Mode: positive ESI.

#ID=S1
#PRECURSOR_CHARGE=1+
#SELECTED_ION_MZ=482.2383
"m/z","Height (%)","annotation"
"447.205","83",""
"433.195","84",""
"415.176","100","C23H27O7+ (loss of CH9NO2)"
"387.183","90",""
"373.167","61","C21H25O6+"
"373.125","49",""
"369.170","62","C22H25O5+"
"355.154","62","C21H23O5+"
"327.160","63",""
"309.148","51",""
"267.138","49",""
"109.065","49","C7H9O+"
"107.086","49","C8H11+"
"105.070","48","C8H9+"
Likely formula C24H32O9 ([M+NH4]+, ion C24H36NO9+). Confidence 0.95. Retention time: 8.0 min.

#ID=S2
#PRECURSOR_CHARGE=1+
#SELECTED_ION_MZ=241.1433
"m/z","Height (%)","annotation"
"241.143","50","precursor"
"223.133","31","C13H19O3+ (loss of H2O)"
"205.122","45","C13H17O2+ (loss of 2 H2O)"
"181.122","43","C11H17O2+ (loss of C2H4O2)"
"177.127","20","C12H17O+ (loss of CH2O2 + H2O)"
"163.112","59","C11H15O+ (loss of C2H6O3)"
"145.101","21","C11H13+ (loss of C2H8O4)"
"135.117","92","C10H15+"
"125.096","32","C8H13O+"
"123.081","25","C8H11O+"
"121.101","100","C9H13+"
"119.086","19","C9H11+"
"107.086","38","C8H11+"
"93.070","19","C7H9+"
Likely formula C13H20O4 ([M+H]+, ion C13H21O4+). Confidence 0.96. Retention time: 8.0 min.

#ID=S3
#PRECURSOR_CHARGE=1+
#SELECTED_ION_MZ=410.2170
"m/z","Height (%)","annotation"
"393.194","83",""
"375.181","100","C21H27O6+ (loss of H2O + NH3)"
"361.165","100","C20H25O6+ (loss of CH7NO)"
"361.127","37",""
"357.170","41",""
"347.186","37","C20H27O5+ (loss of CH5NO2)"
"343.154","81","C20H23O5+ (loss of CH9NO2)"
"333.170","43","C19H25O5+ (loss of C2H7NO2)"
"329.175","39","C20H25O4+ (loss of CH7NO3)"
"315.159","73","C19H23O4+ (loss of C2H9NO3)"
"301.144","52","C18H21O4+"
"297.149","47","C19H21O3+"
"283.133","45","C18H19O3+"
"255.138","46",""
Likely formula C21H28O7 ([M+NH4]+, ion C21H32NO7+). Confidence 0.98. Retention time: 8.0 min.

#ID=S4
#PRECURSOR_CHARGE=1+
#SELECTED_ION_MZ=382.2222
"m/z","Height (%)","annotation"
"365.197","57","C20H29O6+ (loss of NH3)"
"365.158","10",""
"347.185","100","C20H27O5+ (loss of H2O + NH3)"
"333.170","12","C19H25O5+ (loss of CH7NO)"
"333.133","14",""
"319.190","20","C19H27O4+ (loss of CH5NO2)"
"305.138","13",""
"301.180","28","C19H25O3+ (loss of CH7NO3)"
"291.195","14","C18H27O3+ (loss of C2H5NO3)"
"287.164","10","C18H23O3+ (loss of C2H9NO3)"
"287.128","11","C17H19O4+ (loss of C3H13NO2)"
"283.169","11","C19H23O2+ (loss of CH9NO4)"
"273.185","17","C18H25O2+"
"245.117","13",""
Likely formula C20H28O6 ([M+NH4]+, ion C20H32NO6+). Confidence 0.98. Retention time: 8.0 min.

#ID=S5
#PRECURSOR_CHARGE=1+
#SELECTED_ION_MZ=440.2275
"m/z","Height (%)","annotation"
"423.207","45",""
"405.192","84","C22H29O7+ (loss of H2O + NH3)"
"391.176","100","C21H27O7+ (loss of CH7NO)"
"373.165","73","C21H25O6+ (loss of CH9NO2)"
"359.150","70","C20H23O6+ (loss of C2H11NO2)"
"345.170","83","C20H25O5+ (loss of C2H9NO3)"
"331.155","43","C19H23O5+"
"331.117","42",""
"327.159","53","C20H23O4+"
"313.144","62","C19H21O4+"
"299.165","38","C19H23O3+"
"285.149","53",""
"271.133","41",""
"267.138","45",""
Likely formula C22H30O8 ([M+NH4]+, ion C22H34NO8+). Confidence 0.98. Retention time: 8.1 min.

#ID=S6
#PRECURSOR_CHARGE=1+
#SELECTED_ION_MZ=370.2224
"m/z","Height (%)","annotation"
"353.196","20","C19H29O6+ (loss of NH3)"
"335.185","27",""
"285.148","8",""
"279.123","8",""
"275.164","9","C17H23O3+ (loss of C2H9NO3)"
"257.154","15","C17H21O2+"
"243.138","9","C16H19O2+"
"225.128","14","C16H17O+"
"219.102","8",""
"197.133","22","C15H17+"
"183.117","33","C14H15+"
"181.122","100","C11H17O2+"
"163.112","35","C11H15O+"
"125.060","19","C7H9O2+"
Likely formula C19H28O6 ([M+NH4]+, ion C19H32NO6+). Confidence 0.98. Retention time: 8.1 min.

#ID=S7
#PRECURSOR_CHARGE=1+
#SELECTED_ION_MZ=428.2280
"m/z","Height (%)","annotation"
"393.192","70","C21H29O7+ (loss of H2O + NH3)"
"379.176","100","C20H27O7+ (loss of CH7NO)"
"379.137","60",""
"361.165","99","C20H25O6+ (loss of CH9NO2)"
"351.144","53",""
"333.170","97","C19H25O5+ (loss of C2H9NO3)"
"319.155","53","C18H23O5+"
"319.118","53",""
"315.160","64","C19H23O4+"
"301.144","85","C18H21O4+"
"287.128","53",""
"273.149","68",""
"259.133","53",""
"255.138","54",""
Likely formula C21H30O8 ([M+NH4]+, ion C21H34NO8+). Confidence 0.96. Retention time: 8.1 min.

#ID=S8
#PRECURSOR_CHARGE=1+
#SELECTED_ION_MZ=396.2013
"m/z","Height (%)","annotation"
"379.175","24",""
"361.164","20",""
"347.149","25","C19H23O6+ (loss of CH7NO)"
"329.138","16",""
"319.154","20","C18H23O5+ (loss of C2H7NO2)"
"301.143","20",""
"179.143","28","C12H19O+"
"165.091","36","C10H13O2+"
"123.081","21","C8H11O+"
"121.101","19","C9H13+"
"107.086","18","C8H11+"
"95.086","27","C7H11+"
"95.050","21","C6H7O+"
"83.050","100","C5H7O+"
Likely formula C20H26O7 ([M+NH4]+, ion C20H30NO7+). Confidence 0.98. Retention time: 8.2 min.

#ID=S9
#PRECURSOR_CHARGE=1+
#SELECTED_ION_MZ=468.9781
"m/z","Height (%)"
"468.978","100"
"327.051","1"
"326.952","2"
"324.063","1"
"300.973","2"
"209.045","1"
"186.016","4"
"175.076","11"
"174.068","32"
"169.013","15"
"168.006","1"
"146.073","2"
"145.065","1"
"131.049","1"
No annotation. Retention time: 8.2 min.

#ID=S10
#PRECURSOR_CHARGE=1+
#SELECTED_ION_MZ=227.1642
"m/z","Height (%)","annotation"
"209.154","78","C13H21O2+ (loss of H2O)"
"191.143","35","C13H19O+ (loss of 2 H2O)"
"173.133","85","C13H17+ (loss of 3 H2O)"
"167.107","87","C10H15O2+ (loss of C3H8O)"
"149.133","22","C11H17+ (loss of C2H6O3)"
"149.096","24","C10H13O+ (loss of C3H10O2)"
"139.112","23","C9H15O+ (loss of C4H8O2)"
"133.101","100","C10H13+ (loss of C3H10O3)"
"131.086","29","C10H11+ (loss of C3H12O3)"
"125.096","25","C8H13O+"
"121.102","31","C9H13+"
"107.086","36","C8H11+"
"97.065","25","C6H9O+"
"81.071","28","C6H9+"
Ion formula C13H23O3+; adduct and structure open. Confidence 1.00. Retention time: 8.2 min.

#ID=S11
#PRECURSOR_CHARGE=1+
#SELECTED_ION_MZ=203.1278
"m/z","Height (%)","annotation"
"189.112","56","C9H17O4+ (loss of CH2)"
"171.102","8","C9H15O3+ (loss of CH4O)"
"157.086","37","C8H13O3+ (loss of C2H6O)"
"143.107","17","C8H15O2+ (loss of C2H4O2)"
"139.075","39","C8H11O2+ (loss of C2H8O2)"
"129.091","7","C7H13O2+ (loss of C3H6O2)"
"125.096","4","C8H13O+ (loss of C2H6O3)"
"121.065","5","C8H9O+ (loss of C2H10O3)"
"111.081","77","C7H11O+ (loss of C3H8O3)"
"97.065","3",""
"95.086","4","C7H11+"
"93.070","6","C7H9+"
"83.086","100","C6H11+"
"79.055","3",""
Likely formula C10H18O4 ([M+H]+, ion C10H19O4+). Confidence 0.99. Retention time: 8.2 min.
Chance of each structure for C10H18O4 [M+H]+: 8-ethoxy-8-oxooctanoic acid, CCOC(=O)CCCCCCC(=O)O 0.18; Dimethyl suberate, COC(=O)CCCCCCC(=O)OC 0.13; Sebacic acid, O=C(O)CCCCCCCCC(=O)O 0.09; COC(=O)CCCCCCCC(=O)O 0.08; not listed 0.52

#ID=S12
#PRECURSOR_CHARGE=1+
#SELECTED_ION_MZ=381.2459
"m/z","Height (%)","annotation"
"381.246","100","precursor"
"205.159","9","C14H21O+"
"177.128","15","C12H17O+"
"133.101","9","C10H13+"
"131.086","7","C10H11+"
"121.101","11","C9H13+"
"121.065","9","C8H9O+"
"119.086","8","C9H11+"
"107.086","9","C8H11+"
"105.070","11","C8H9+"
"95.086","11","C7H11+"
"93.070","18","C7H9+"
"81.071","16","C6H9+"
"79.055","11","C6H7+"
Level 4: C22H37O3S+. Retention time: 8.2 min.

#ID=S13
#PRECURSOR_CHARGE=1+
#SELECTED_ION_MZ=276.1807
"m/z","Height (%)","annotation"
"227.128","47","C12H19O4+ (loss of CH7NO)"
"213.112","50","C11H17O4+ (loss of C2H9NO)"
"209.117","4",""
"195.102","41","C11H15O3+ (loss of C2H11NO2)"
"181.122","6","C11H17O2+ (loss of C2H9NO3)"
"177.091","10","C11H13O2+ (loss of C2H13NO3)"
"167.107","100","C10H15O2+"
"149.096","20","C10H13O+"
"139.112","8","C9H15O+"
"133.101","3",""
"131.086","6","C10H11+"
"121.101","11","C9H13+"
"107.086","6","C8H11+"
"95.086","5","C7H11+"
Likely formula C13H22O5 ([M+NH4]+, ion C13H26NO5+). Confidence 1.00. Retention time: 8.2 min.
Chance of each structure for C13H22O5 [M+NH4]+: dimethyl 4-oxoundecanedioate, COC(=O)CCCCCCC(=O)CCC(=O)OC 0.43; dimethyl 6-oxoundecanedioate, COC(=O)CCCCC(=O)CCCCC(=O)OC 0.09; dimethyl 5-oxoundecanedioate, COC(=O)CCCCCC(=O)CCCC(=O)OC 0.06; dimethyl 2-(4-oxobutyl)heptanedioate, COC(=O)CCCCC(CCCC=O)C(=O)OC 0.06; not listed 0.36

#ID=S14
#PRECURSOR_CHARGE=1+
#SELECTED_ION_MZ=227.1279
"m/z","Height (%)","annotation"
"227.128","29","precursor"
"209.153","27",""
"195.102","18","C11H15O3+ (loss of CH4O)"
"177.091","15","C11H13O2+ (loss of CH6O2)"
"173.133","24",""
"167.107","100","C10H15O2+ (loss of C2H4O2)"
"149.096","44","C10H13O+ (loss of C2H6O3)"
"139.112","26","C9H15O+ (loss of C3H4O3)"
"133.101","32","C10H13+ (loss of C2H6O4)"
"123.081","16","C8H11O+"
"121.102","35","C9H13+"
"107.086","41","C8H11+"
"95.086","15","C7H11+"
"93.070","19","C7H9+"
Ion formula C12H19O4+; adduct and structure open. Confidence 1.00. May be an in-source fragment of S13. Retention time: 8.2 min.

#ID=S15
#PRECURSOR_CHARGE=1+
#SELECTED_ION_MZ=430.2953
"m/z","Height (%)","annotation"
"430.296","100","precursor"
"381.155","28",""
"363.182","21",""
"363.144","21",""
"349.129","21",""
"321.134","28",""
"303.124","27",""
"121.065","22","C8H9O+"
"112.076","85","C6H10NO+"
"109.065","31","C7H9O+"
"107.086","22","C8H11+"
"96.081","100","C6H10N+"
"95.050","29","C6H7O+"
"93.070","24","C7H9+"
Ion formula C26H40NO4+; adduct and structure open. Confidence 1.00. Retention time: 8.2 min.

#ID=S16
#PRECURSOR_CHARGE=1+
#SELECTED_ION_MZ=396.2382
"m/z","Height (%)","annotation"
"379.173","17",""
"360.216","20",""
"179.143","32","C12H19O+"
"165.091","82","C10H13O2+"
"163.112","29","C11H15O+"
"140.107","18","C8H14NO+"
"139.112","28","C9H15O+"
"123.081","28","C8H11O+"
"121.102","30","C9H13+"
"107.086","34","C8H11+"
"95.086","36","C7H11+"
"95.050","40","C6H7O+"
"93.070","18","C7H9+"
"83.050","100","C5H7O+"
Ion formula C21H34NO6+; adduct and structure open. Confidence 1.00. Retention time: 8.2 min.

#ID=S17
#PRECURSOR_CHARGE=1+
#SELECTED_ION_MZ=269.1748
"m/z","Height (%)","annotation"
"269.176","5","precursor"
"251.164","43","C15H23O3+ (loss of H2O)"
"209.154","100","C13H21O2+ (loss of C2H4O2)"
"209.118","5","C12H17O3+ (loss of C3H8O)"
"191.143","15","C13H19O+ (loss of C2H6O3)"
"191.107","5","C12H15O2+ (loss of C3H10O2)"
"177.091","6",""
"173.133","5","C13H17+ (loss of C2H8O4)"
"165.128","16","C11H17O+"
"149.133","5","C11H17+"
"149.096","7","C10H13O+"
"131.086","5","C10H11+"
"121.102","5","C9H13+"
"107.086","7","C8H11+"
Likely formula C15H24O4 ([M+H]+, ion C15H25O4+). Confidence 0.93. Retention time: 8.2 min.

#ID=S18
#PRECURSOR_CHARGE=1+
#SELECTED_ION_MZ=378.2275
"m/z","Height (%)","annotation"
"361.165","39",""
"343.154","31",""
"329.139","23",""
"315.159","25","C19H23O4+ (loss of C2H9NO)"
"165.091","100","C10H13O2+"
"163.112","38","C11H15O+"
"139.112","29","C9H15O+"
"137.097","24","C9H13O+"
"123.081","30","C8H11O+"
"121.102","36","C9H13+"
"107.086","45","C8H11+"
"95.086","47","C7H11+"
"95.050","71","C6H7O+"
"93.071","33","C7H9+"
Ion formula C21H32NO5+; adduct and structure open. Confidence 0.97. Retention time: 8.2 min.

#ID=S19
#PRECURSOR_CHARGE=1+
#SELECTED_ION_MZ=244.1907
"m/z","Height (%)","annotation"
"227.164","5","C13H23O3+ (loss of NH3)"
"212.165","100","C12H22NO2+ (loss of CH4O)"
"209.154","12","C13H21O2+ (loss of H2O + NH3)"
"194.154","11","C12H20NO+ (loss of CH6O2)"
"167.143","15","C11H19O+ (loss of C2H7NO2)"
"166.159","22","C11H20N+ (loss of C2H6O3)"
"159.117","6","C12H15+ (loss of CH11NO3)"
"149.133","30","C11H17+ (loss of C2H9NO3)"
"135.117","6","C10H15+"
"119.086","6","C9H11+"
"107.086","7","C8H11+"
"93.070","7","C7H9+"
"83.086","8","C6H11+"
"81.071","8","C6H9+"
Likely formula C13H25NO3 ([M+H]+, ion C13H26NO3+). Likely class: Fatty Acyls. Confidence 0.99. Retention time: 8.3 min.

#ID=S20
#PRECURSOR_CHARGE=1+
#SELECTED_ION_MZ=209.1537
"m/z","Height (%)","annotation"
"209.154","100","precursor"
"191.143","32","C13H19O+ (loss of H2O)"
"173.133","25","C13H17+ (loss of 2 H2O)"
"151.112","54","C10H15O+ (loss of C3H6O)"
"149.096","35","C10H13O+ (loss of C3H8O)"
"135.117","31","C10H15+ (loss of C3H6O2)"
"131.086","21","C10H11+ (loss of C3H10O2)"
"121.102","22","C9H13+ (loss of C4H8O2)"
"119.086","77","C9H11+ (loss of C4H10O2)"
"109.065","21","C7H9O+"
"107.086","37","C8H11+"
"95.050","81","C6H7O+"
"93.070","23","C7H9+"
"91.055","25","C7H7+"
Ion formula C13H21O2+; adduct and structure open. Confidence 1.00. Retention time: 8.3 min.

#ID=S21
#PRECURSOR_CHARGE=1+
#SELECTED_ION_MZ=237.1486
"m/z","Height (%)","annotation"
"237.148","76","precursor"
"205.122","63","C13H17O2+ (loss of CH4O)"
"205.086","75",""
"179.107","44","C11H15O2+ (loss of C3H6O)"
"177.127","66","C12H17O+ (loss of C2H4O2)"
"177.091","100","C11H13O2+ (loss of C3H8O)"
"163.075","44","C10H11O2+ (loss of C4H10O)"
"159.117","32","C12H15+ (loss of C2H6O3)"
"159.081","37","C11H11O+ (loss of C3H10O2)"
"149.096","37","C10H13O+ (loss of C4H8O2)"
"135.081","47","C9H11O+"
"131.086","37","C10H11+"
"121.101","33","C9H13+"
"107.086","36","C8H11+"
Ion formula C14H21O3+; adduct and structure open. Confidence 1.00. Retention time: 8.3 min.

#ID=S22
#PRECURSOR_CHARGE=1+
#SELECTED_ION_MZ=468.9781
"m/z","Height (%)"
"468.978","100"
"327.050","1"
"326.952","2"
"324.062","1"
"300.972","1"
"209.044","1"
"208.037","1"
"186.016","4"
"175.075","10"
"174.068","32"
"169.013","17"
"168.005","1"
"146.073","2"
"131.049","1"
No annotation. Retention time: 8.4 min.

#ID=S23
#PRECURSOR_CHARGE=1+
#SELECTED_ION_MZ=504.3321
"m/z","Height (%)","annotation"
"504.332","100","precursor"
"486.322","18","C29H44NO5+ (loss of H2O)"
"155.070","2",""
"151.076","2","C9H11O2+"
"135.081","3","C9H11O+"
"119.086","2","C9H11+"
"110.097","57","C7H12N+"
"109.065","3","C7H9O+"
"105.070","3","C8H9+"
"95.086","2",""
"95.050","3","C6H7O+"
"93.071","6","C7H9+"
"91.055","3","C7H7+"
"81.071","4","C6H9+"
Ion formula C29H46NO6+; adduct and structure open. Confidence 1.00. Retention time: 8.4 min.

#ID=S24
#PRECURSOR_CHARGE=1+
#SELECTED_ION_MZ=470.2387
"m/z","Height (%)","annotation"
"435.204","61","C23H31O8+ (loss of H2O + NH3)"
"421.193","94",""
"403.177","100","C22H27O7+ (loss of CH9NO2)"
"375.181","67","C21H27O6+ (loss of C2H9NO3)"
"361.166","56","C20H25O6+"
"343.154","90","C20H23O5+"
"329.139","59",""
"325.144","57","C20H21O4+"
"315.159","57",""
"301.144","70",""
"283.133","62",""
"175.072","84",""
"115.039","59","C5H7O3+"
"109.065","57","C7H9O+"
Likely formula C23H32O9 ([M+NH4]+, ion C23H36NO9+). Confidence 0.96. Retention time: 8.4 min.

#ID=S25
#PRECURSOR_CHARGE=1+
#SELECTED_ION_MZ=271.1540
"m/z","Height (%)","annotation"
"239.128","17","C13H19O4+ (loss of CH4O)"
"221.117","28","C13H17O3+ (loss of CH6O2)"
"211.132","26",""
"207.102","40","C12H15O3+ (loss of C2H8O2)"
"193.122","37","C12H17O2+ (loss of C2H6O3)"
"189.091","73","C12H13O2+ (loss of C2H10O3)"
"179.107","100","C11H15O2+ (loss of C3H8O3)"
"165.091","27","C10H13O2+"
"161.096","74","C11H13O+"
"147.081","25","C10H11O+"
"133.101","40","C10H13+"
"119.086","60","C9H11+"
"115.039","29","C5H7O3+"
"105.070","14","C8H9+"
Likely formula C14H22O5 ([M+H]+, ion C14H23O5+). Confidence 0.90. Retention time: 8.4 min.

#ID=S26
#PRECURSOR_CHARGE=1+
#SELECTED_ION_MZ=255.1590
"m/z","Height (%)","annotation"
"223.097","17",""
"205.123","15","C13H17O2+ (loss of CH6O2)"
"195.138","100","C12H19O2+ (loss of C2H4O2)"
"195.102","27","C11H15O3+ (loss of C3H8O)"
"181.086","18","C10H13O3+ (loss of C4H10O)"
"177.128","16","C12H17O+ (loss of C2H6O3)"
"163.075","21",""
"149.133","18","C11H17+"
"139.076","16","C8H11O2+"
"135.117","15","C10H15+"
"135.081","28","C9H11O+"
"109.102","24","C8H13+"
"107.086","22","C8H11+"
"95.086","19","C7H11+"
Likely formula C14H22O4 ([M+H]+, ion C14H23O4+). Confidence 0.85. Retention time: 8.4 min.

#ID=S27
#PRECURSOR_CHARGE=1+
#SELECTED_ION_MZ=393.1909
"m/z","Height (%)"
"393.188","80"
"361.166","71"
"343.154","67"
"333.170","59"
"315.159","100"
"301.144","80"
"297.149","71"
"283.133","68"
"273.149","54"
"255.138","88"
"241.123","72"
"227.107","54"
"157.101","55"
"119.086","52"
Unassigned. Retention time: 8.5 min.

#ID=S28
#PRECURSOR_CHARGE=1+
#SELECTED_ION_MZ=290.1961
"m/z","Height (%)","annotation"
"241.143","56","C13H21O4+ (loss of CH7NO)"
"223.133","8","C13H19O3+ (loss of CH9NO2)"
"209.117","100","C12H17O3+ (loss of C2H11NO2)"
"195.138","38","C12H19O2+ (loss of C2H9NO3)"
"191.107","17","C12H15O2+ (loss of C2H13NO3)"
"181.122","67","C11H17O2+"
"165.127","10","C11H17O+"
"163.112","79","C11H15O+"
"145.101","14","C11H13+"
"135.117","18","C10H15+"
"125.060","25","C7H9O2+"
"121.101","17","C9H13+"
"111.044","22","C6H7O2+"
"85.065","10","C5H9O+"
Ion formula C14H28NO5+; adduct and structure open. Confidence 1.00. Retention time: 8.5 min.

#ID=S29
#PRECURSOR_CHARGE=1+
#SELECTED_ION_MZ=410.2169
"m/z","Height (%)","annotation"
"375.181","72","C21H27O6+ (loss of H2O + NH3)"
"361.166","96","C20H25O6+ (loss of CH7NO)"
"361.128","81",""
"343.155","75","C20H23O5+ (loss of CH9NO2)"
"315.160","84","C19H23O4+ (loss of C2H9NO3)"
"285.185","93",""
"203.107","77","C13H15O2+"
"189.091","77","C12H13O2+"
"165.091","100","C10H13O2+"
"161.096","73","C11H13O+"
"133.101","88","C10H13+"
"123.081","75","C8H11O+"
"111.044","71","C6H7O2+"
"95.086","88","C7H11+"
Ion formula C21H32NO7+; adduct and structure open. Confidence 0.97. Retention time: 8.5 min.

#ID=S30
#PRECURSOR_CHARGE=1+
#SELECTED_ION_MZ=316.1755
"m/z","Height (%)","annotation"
"299.149","31","C15H23O6+ (loss of NH3)"
"285.134","35","C14H21O6+ (loss of CH5N)"
"267.123","92","C14H19O5+ (loss of CH7NO)"
"249.112","53","C14H17O4+ (loss of CH9NO2)"
"235.097","48","C13H15O4+ (loss of C2H11NO2)"
"225.112","52","C12H17O4+ (loss of C3H9NO2)"
"221.117","71","C13H17O3+ (loss of C2H9NO3)"
"207.102","28","C12H15O3+"
"205.122","100","C13H17O2+"
"197.154","29","C12H21O2+"
"189.091","53","C12H13O2+"
"165.091","85","C10H13O2+"
"149.096","29","C10H13O+"
"145.101","32","C11H13+"
Likely formula C15H22O6 ([M+NH4]+, ion C15H26NO6+). Confidence 0.98. Retention time: 8.5 min.

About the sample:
Source given for the study: environmental samples
MS platform: Q Exactive
Setting: California Current Ecosystem, open ocean
Extract: solid-phase extraction, PPL cartridge
Material: seawater dissolved organic matter
Dataset: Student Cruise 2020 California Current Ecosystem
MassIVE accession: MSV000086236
